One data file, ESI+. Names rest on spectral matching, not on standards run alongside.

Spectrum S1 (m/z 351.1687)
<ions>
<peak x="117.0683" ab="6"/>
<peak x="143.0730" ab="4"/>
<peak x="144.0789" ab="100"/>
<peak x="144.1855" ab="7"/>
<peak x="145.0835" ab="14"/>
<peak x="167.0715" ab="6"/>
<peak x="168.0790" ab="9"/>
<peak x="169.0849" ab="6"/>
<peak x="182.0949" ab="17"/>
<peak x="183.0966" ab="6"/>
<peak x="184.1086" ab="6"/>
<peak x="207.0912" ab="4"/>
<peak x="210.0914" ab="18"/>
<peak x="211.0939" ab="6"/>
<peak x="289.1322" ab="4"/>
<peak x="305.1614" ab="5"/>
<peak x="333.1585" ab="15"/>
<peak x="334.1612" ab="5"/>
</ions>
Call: C21H22N2O3, seen as [M+H]+. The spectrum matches Pseudostrychnine, O=C1CC2OCC=C3CN4CCC56c7ccccc7N1C5C2C3CC46O (MSI level 2).
Peak assignments: 117.0683 C9H9+; 144.0789 C10H10N+; 167.0715 C9H11O3+ (C12H12N2 lost); 168.0790 C12H10N+ (C9H13NO3 lost); 169.0849 C9H13O3+ (C12H10N2 lost); 182.0949 C13H12N+ (C8H11NO3 lost); 207.0912 C14H11N2+ (C7H12O3 lost); 210.0914 C14H12NO+ (C7H11NO2 lost); 289.1322 C19H17N2O+ (C2H6O2 lost); 305.1614 C20H21N2O+ (CH2O2 lost); 333.1585 C21H21N2O2+ (H2O lost)

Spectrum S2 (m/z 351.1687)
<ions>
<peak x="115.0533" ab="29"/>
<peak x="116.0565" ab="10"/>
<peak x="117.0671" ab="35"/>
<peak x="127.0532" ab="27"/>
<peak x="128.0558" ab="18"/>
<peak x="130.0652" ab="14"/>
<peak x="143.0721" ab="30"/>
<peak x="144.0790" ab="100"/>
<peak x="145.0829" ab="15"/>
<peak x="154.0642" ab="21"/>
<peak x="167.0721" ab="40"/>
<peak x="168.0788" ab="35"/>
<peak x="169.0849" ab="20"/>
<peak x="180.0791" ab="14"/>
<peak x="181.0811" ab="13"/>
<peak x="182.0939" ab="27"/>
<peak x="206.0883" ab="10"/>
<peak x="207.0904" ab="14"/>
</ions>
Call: Pseudostrychnine, C21H22N2O3, [M+H]+, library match (level 2). SMILES O1CC=C2CN3CCC45c6ccccc6N6C(=O)CC1C(C2CC34O)C65.
Peak assignments: 115.0533 C9H7+; 117.0671 C4H9N2O2+; 127.0532 C10H7+; 130.0652 C9H8N+; 144.0790 C10H10N+; 154.0642 C11H8N+ (C10H15NO3 lost); 169.0849 C9H13O3+ (C12H10N2 lost); 180.0791 C13H10N+ (C8H13NO3 lost); 207.0904 C14H11N2+ (C7H12O3 lost)

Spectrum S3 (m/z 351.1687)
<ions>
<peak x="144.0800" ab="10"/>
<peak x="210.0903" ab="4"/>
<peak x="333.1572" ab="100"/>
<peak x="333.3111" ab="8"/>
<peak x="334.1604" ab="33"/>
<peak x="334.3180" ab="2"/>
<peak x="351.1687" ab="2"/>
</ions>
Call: Ion formula C21H23N2O3+; adduct and structure open. Confidence 1.00.
Peak assignments: 144.0800 C10H10N+; 333.1572 C21H21N2O2+ (H2O lost); 351.1687 precursor

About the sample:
Material: standard: Pseudostrychnine
Run type: standard
Method: Agilent 6530 ESI-Q-TOF positive mode, C18, MS/MS 30/50/70 eV
Extract: methanol
Dataset: MetaboLights MTBLS142 - GNPS Collected tandem mass spectrometry data on monoterpene indole alkaloids from natural product chemistry research
